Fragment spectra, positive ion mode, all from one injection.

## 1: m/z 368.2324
**major** 198.1274 [C14H16N+] / 130.0649 [C9H8N+] / 300.1700 [C17H22N3O2+ loss of C5H8] / 312.1700 [C18H22N3O2+ loss of C4H8] / 144.0805 / 106.0497
**minor** 199.1308 / 69.0699 [C5H9+] / 368.2305 [C22H30N3O2+ (precursor)] / 131.0684 / 132.0806 / 301.1731 / 60.0445 / 313.1729 / 143.0727 / 171.0912 [C11H11N2+]
Result: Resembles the [M+H]+ spectrum of Tryprostatin B (CC(C)=CCc1[nH]c2ccccc2c1CC1NC(=O)C2CCCN2C1=O, m/z 352.2020); the precursor differs by +CH4. 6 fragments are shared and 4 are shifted. Likely C22H29N3O2, observed as [M+H]+. The link is tentative. Retention time: 413 s.

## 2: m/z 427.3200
**major** 81.0698 [C6H9+] / 145.1010 [C11H13+] / 95.0854 [C7H11+] / 69.0699 [C5H9+] / 105.0698 [C8H9+] / 67.0542 [C5H7+] / 109.1011 [C8H13+] / 131.0854 [C10H11+] / 173.0958 / 191.1065 / 119.0854 [C9H11+] / 409.3138 / 123.1166 [C9H15+] / 83.0854 [C6H11+] / 121.1010 [C9H13+] / 107.0854 [C8H11+] / 135.1166 [C10H15+] / 93.0698 [C7H9+] / 91.0541 [C7H7+] / 117.0697 [C9H9+] / 79.0541 [C6H7+] / 133.1010 [C10H13+] / 161.1322 [C12H17+] / 147.1165 [C11H15+] / 149.1322 [C11H17+] / 267.1740 / 97.1010 [C7H13+] / 382.1546 / 55.0545 [C4H7+] / 159.1164 [C12H15+] / 57.0701 [C4H9+] / 285.1847 / 145.0644 / 137.1324 [C10H17+] / 214.1072 / 391.3015
Result: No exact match. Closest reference: enoxolone, CC1(C(=O)O)CCC2(C)CCC3(C)C(=CC(=O)C4C5(C)CCC(O)C(C)(C)C5CCC43C)C2C1 ([M+H-H2O]+ 453.3363), shifted by -26.0157 (-C2H2). (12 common, 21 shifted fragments) That gives C28H43O3+. The link is tentative. Retention time: 414 s.

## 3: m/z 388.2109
**major** 69.0698 [C5H9+] / 97.1010 [C7H13+] / 111.1166 [C8H15+] / 83.0854 [C6H11+] / 136.0755 [C8H10NO+] / 95.0854 [C7H11+] / 81.0698 [C6H9+] / 235.1322 [C14H19O3+] / 125.1322 [C9H17+] / 57.0701 [C4H9+] / 352.1895 [C22H26NO3+ loss of 2 H2O] / 214.1069 [C10H16NO4+] / 109.1010 [C8H13+] / 55.0544 [C4H7+] / 107.0854 [C8H11+] / 121.1010 [C9H13+] / 370.2003 [C22H28NO4+ loss of H2O] / 162.0547 [C9H8NO2+] / 167.1428 [C11H19O+] / 111.0802 [C7H11O+] / 149.1322 [C11H17+] / 135.1166 [C10H15+] / 342.2051 [C21H28NO3+ loss of CH2O2] / 93.0697 [C7H9+] / 71.0855 [C5H11+] / 107.0490 [C7H7O+] / 85.1010 [C6H13+] / 191.1789 [C14H23+] / 209.1897 [C14H25O+] / 67.0542 [C5H7+] / 217.1222 [C14H17O2+] / 123.1164 [C9H15+] / 388.2101 [C22H30NO5+ (precursor)] / 371.2578 / 369.2626
**minor** 331.1292
Result: Composition C22H30NO5+; not identified further. Retention time: 414 s.

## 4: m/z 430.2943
**major** 214.1069 [C10H16NO4+] / 412.2836 [C26H38NO3+ loss of H2O] / 170.1172 [C9H16NO2+ from *c1c(O)c(C(C)CC)n(C)c1O] / 182.1172 [C10H16NO2+] / 394.2730 [C26H36NO2+ loss of 2 H2O] / 413.2873 / 430.2946 [C26H40NO4+ (precursor)] / 161.1322 [C12H17+] / 358.2367 [C22H32NO3+ from *C1C=CC2CC(C)CC(C)C2C1C(=O)c1c(O)c(C(C)CC)n(C)c1O] / 340.2263 [C22H30NO2+ loss of C4H10O2] / 271.2051
**minor** 69.0699 [C5H9+] / 105.0333 / 196.0964 [C10H14NO3+ from *C(=O)c1c(O)c(C(C)CC)n(C)c1O] / 316.2261 [C20H30NO2+] / 163.1478 [C12H19+] / 215.1103 / 196.1329 [C11H18NO2+] / 213.1635 [C16H21+] / 225.1633 [C17H21+] / 388.2841 [C24H38NO3+ loss of C2H2O] / 238.1222 / 95.0854 [C7H11+] / 189.1271 [C13H17O+] / 119.0853 [C9H11+] / 384.2885 [C25H38NO2+ loss of CH2O2] / 289.2155 / 285.1841 [C19H25O2+] / 243.1736 [C17H23O+] / 105.0698 [C8H9+] / 145.1009 [C11H13+] / 171.1169 [C13H15+] / 217.1945 [C16H25+] / 261.1845 [C17H25O2+ from *C(=O)C1C2C(C)CC(C)CC2C=CC1C1(C)OC1C] / 231.1740 [C16H23O+] / 355.2142
Result: C26H39NO4, [M+H]+, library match (level 2). SMILES CCC(C)c1c(O)c(C(=O)C2C3C(C)CC(C)CC3C=CC2C2(C)OC2C)c(O)n1C. Retention time: 415 s.

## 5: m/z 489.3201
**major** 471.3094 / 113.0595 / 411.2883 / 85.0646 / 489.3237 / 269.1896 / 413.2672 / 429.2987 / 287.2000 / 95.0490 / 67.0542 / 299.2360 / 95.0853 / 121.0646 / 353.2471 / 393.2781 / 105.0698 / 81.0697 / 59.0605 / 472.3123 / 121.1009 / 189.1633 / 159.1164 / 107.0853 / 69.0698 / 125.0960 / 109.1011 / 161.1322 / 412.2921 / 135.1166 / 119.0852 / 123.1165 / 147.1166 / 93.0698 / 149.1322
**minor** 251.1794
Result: Unknown. Retention time: 416 s.

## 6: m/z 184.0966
**major** 184.0964 [C9H14NO3+ (precursor)] / 139.0751 [C8H11O2+ loss of CH3NO] / 125.0595 [C7H9O2+ loss of C2H5NO] / 167.0699 [C9H11O3+ loss of NH3]
**minor** 166.0857 [C9H12NO2+ loss of H2O] / 121.1009 / 81.0697 [C6H9+] / 142.0494 [C6H8NO3+ loss of C3H6] / 157.0856 [C8H13O3+ loss of HCN] / 142.0860 [C7H12NO2+ loss of C2H2O] / 97.0646 [C6H9O+ loss of C3H5NO2] / 167.1062 / 141.0543 [C7H9O3+ loss of C2H5N] / 72.0807 [C4H10N+] / 143.0702 [C7H11O3+ loss of C2H3N] / 93.0697 [C7H9+ loss of C2H5NO3] / 121.0644 [C8H9O+ loss of CH5NO2] / 83.0490 [C5H7O+] / 165.0907 / 67.0542 [C5H7+] / 124.0754 [C7H10NO+ loss of C2H4O2] / 79.0541 [C6H7+] / 111.0803 [C7H11O+ loss of C2H3NO2] / 123.1165 / 100.0755 [C5H10NO+ loss of C4H4O2] / 125.0232 [C6H5O3+ loss of C3H9N] / 149.0958 / 95.0852 [C7H11+ loss of C2H3NO3] / 140.0787 / 168.0732 / 113.0597 [C6H9O2+ loss of C3H5NO] / 123.0437 / 117.9794 / 95.0489 / 113.1071 / 114.0913
Result: Composition C9H14NO3+; not identified further. Retention time: 417 s.

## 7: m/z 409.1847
**major** 125.0595 [C7H9O2+] / 355.1530 [C21H23O5+ loss of 3 H2O] / 69.0698 [C5H9+] / 327.1581 [C20H23O4+ loss of CH6O4] / 257.1166 [C16H17O3+] / 217.1218 [C14H17O2+] / 313.1427 [C19H21O4+ loss of C2H8O4] / 175.0750 [C11H11O2+] / 149.0958 [C10H13O+] / 245.1165 [C15H17O3+] / 373.1637 [C21H25O6+ loss of 2 H2O] / 231.1011 [C14H15O3+] / 165.0907 [C10H13O2+] / 275.1273 [C16H19O4+] / 99.0439 [C5H7O2+] / 367.1741 [C19H27O7+ loss of C2H2O] / 409.1855 [C21H29O8+ (precursor)] / 337.1426 [C21H21O4+ loss of H8O4] / 295.1320 [C19H19O3+] / 193.1220 [C12H17O2+] / 229.1218 [C15H17O2+] / 285.1485 [C18H21O3+] / 81.0697 [C6H9+] / 95.0853 [C7H11+] / 345.1684 [C20H25O5+ loss of CH2O2 + H2O] / 391.2987 / 309.1475 [C20H21O3+] / 203.1061 [C13H15O2+] / 391.1744 [C21H27O7+ loss of H2O]
**minor** 83.0854 [C6H11+] / 215.1065 [C14H15O2+] / 239.1064 / 319.1323 [C21H19O3+ loss of H10O5] / 207.1007 [C12H15O3+] / 201.1269 [C14H17O+] / 121.1010 [C9H13+]
Result: Likely formula C21H28O8 ([M+H]+, ion C21H29O8+). Retention time: 418 s.

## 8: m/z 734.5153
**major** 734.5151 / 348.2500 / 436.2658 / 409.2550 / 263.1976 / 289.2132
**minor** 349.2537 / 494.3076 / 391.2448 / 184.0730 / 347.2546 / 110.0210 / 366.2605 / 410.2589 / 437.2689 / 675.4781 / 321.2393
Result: Unknown. Retention time: 418 s.

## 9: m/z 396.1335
**major** 278.0919 [C16H12N3O2+] / 120.0806 [C8H10N+] / 339.1118 [C22H15N2O2+ loss of C2H3NO] / 249.0654 [C15H9N2O2+] / 396.1331 [C24H18N3O3+ (precursor)] / 153.0543 / 105.0334 [C7H5O+] / 275.1273 / 311.1170 [C21H15N2O+ loss of C3H3NO2] / 337.0960 [C22H13N2O2+ loss of C2H5NO] / 95.0853 / 81.0698 / 233.0705 [C15H9N2O+] / 109.1010 / 365.0912 [C23H13N2O3+ loss of CH5N] / 69.0699 / 279.0951 / 67.0542 / 148.0754 [C9H10NO+]
**minor** 310.1092 / 340.1150 / 263.2364 / 107.0490 [C7H7O+] / 121.1009 / 69.0335 / 276.1308 / 149.0961 / 107.0854 / 123.1166 / 99.0438 / 83.0854 / 146.0235 / 93.0698 / 91.0540 / 245.2258 / 207.1376
Result: [M+H]+ of C24H17N3O3. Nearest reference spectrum 6'-methyl-3-phenylspiro[oxirane-2,7'-quinazolino[3,2-a][1,4]benzodiazepine]-5',13'-dione, C1(c2ccccc2)OC12c1nc3ccccc3c(=O)n1-c1ccccc1C(=O)N2C; the fit is partial, so an isomer is as likely. Retention time: 419 s.

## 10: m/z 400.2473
**major** 201.1634 [C15H21+] / 400.2469 [C24H34NO4+ (precursor)] / 196.0965 [C10H14NO3+] / 145.1009 [C11H13+] / 105.0697 [C8H9+] / 107.0853 [C8H11+] / 382.2366 [C24H32NO3+ loss of H2O] / 178.0859 [C10H12NO2+] / 84.0442 [C4H6NO+] / 159.1165 [C12H15+] / 188.0550 / 81.0698 [C6H9+] / 79.0541 [C6H7+]
**minor** 202.1668 / 152.0339 [C7H6NO3+] / 95.0854 [C7H11+] / 93.0697 [C7H9+] / 133.1009 [C10H13+] / 121.1009 [C9H13+] / 109.1010 [C8H13+] / 119.0853 [C9H11+] / 229.1947 / 182.0809 [C9H12NO3+] / 163.1478 [C12H19+] / 332.1849 [C19H26NO4+ loss of C5H8] / 131.0853 [C10H11+] / 173.1322 [C13H17+] / 144.0652 / 200.0917 / 152.0702 [C8H10NO2+] / 156.0652 [C7H10NO3+] / 55.0544 / 231.2102 / 372.2525 / 356.2211 / 338.2107 [C22H28NO2+ loss of C2H6O2]
Result: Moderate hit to Altersetin, CC=CC=CC1C=CC2CC(C)CCC2C1(C)C(O)=C1C(=O)C(C(C)O)N=C1O; C24H33NO4 as [M+H]+. The formula is firmer than the structure. Alternative with the same formula: CC=CC=CC1C=CC2CC(C)CCC2C1(C)C(=O)c1c(O)[nH]c(C(C)O)c1O. Retention time: 420 s.

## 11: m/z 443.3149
**major** 69.0698 [C5H9+] / 443.3152 [C28H43O4+ (precursor)] / 83.0854 [C6H11+] / 425.3054 [C28H41O3+ loss of H2O] / 95.0853 [C7H11+] / 81.0698 [C6H9+] / 407.2955 / 57.0701 [C4H9+] / 109.1010 [C8H13+] / 75.0440 / 107.0853 [C8H11+] / 283.1690 [C19H23O2+] / 93.0697 [C7H9+] / 123.1167 [C9H15+] / 119.0855 [C9H11+] / 121.1009 [C9H13+] / 125.1324 / 67.0542 [C5H7+] / 97.1010 [C7H13+] / 55.0545 [C4H7+] / 400.1855
**minor** 135.1167 [C10H15+] / 402.1198 / 145.1008 [C11H13+] / 147.1166 [C11H15+] / 397.3094 / 133.1008 [C10H13+] / 105.0698 [C8H9+] / 201.1633 / 159.1165 [C12H15+] / 202.1666 / 103.0387 / 97.0647 [C6H9O+] / 301.1784 / 109.0646 [C7H9O+] / 161.1321 [C12H17+]
Result: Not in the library, but it fragments like Ergosterol peroxide (CC(C)C(C)C=CC(C)C1CCC2C1(C)CCC1C23C=CC2(CC(O)CCC12C)OO3) offset by +13.9793 = +O -H2. 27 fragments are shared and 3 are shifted. Ion C28H43O4+, neutral C28H42O4. The formula is firmer than the structure. Retention time: 421 s.

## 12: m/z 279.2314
**major** 81.0697 [C6H9+] / 279.2312 [C18H31O2+ (precursor)] / 95.0853 [C7H11+] / 67.0542 [C5H7+] / 99.0803 [C6H11O+] / 71.0855 [C5H11+] / 109.1010 [C8H13+] / 149.0230 / 147.1165 [C11H15+] / 123.1165 [C9H15+] / 137.1323 [C10H17+] / 261.2208 [C18H29O+ loss of H2O] / 165.1270 [C11H17O+] / 93.0697 [C7H9+] / 121.1010 [C9H13+] / 135.1166 [C10H15+] / 69.0698 [C5H9+] / 107.0853 [C8H11+] / 173.1321 / 243.2102 [C18H27+ loss of 2 H2O] / 83.0854 [C6H11+] / 163.1477 [C12H19+]
**minor** 149.1321 [C11H17+] / 151.1478 [C11H19+] / 79.0541 [C6H7+] / 131.0852 [C10H11+] / 97.1010 [C7H13+] / 163.1114 [C11H15O+] / 209.1532 [C13H21O2+ loss of C5H10] / 105.0698 [C8H9+] / 119.0853 [C9H11+] / 153.1269 [C10H17O+] / 91.0540 [C7H7+] / 161.1322 [C12H17+] / 195.1377 [C12H19O2+ loss of C6H12] / 145.1008 [C11H13+]
Result: Composition C18H31O2+; not identified further. Retention time: 421 s.

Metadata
Organism listed for the study: Alternaria
Acquired on: Q Exactive
Extract: ethyl acetate
Time: 3 weeks
Method: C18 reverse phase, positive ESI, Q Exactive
Material: fungal culture extract
Study: Chemical and Genetic Fungal Diversity
Keywords: LCMS, ALTERNARIA
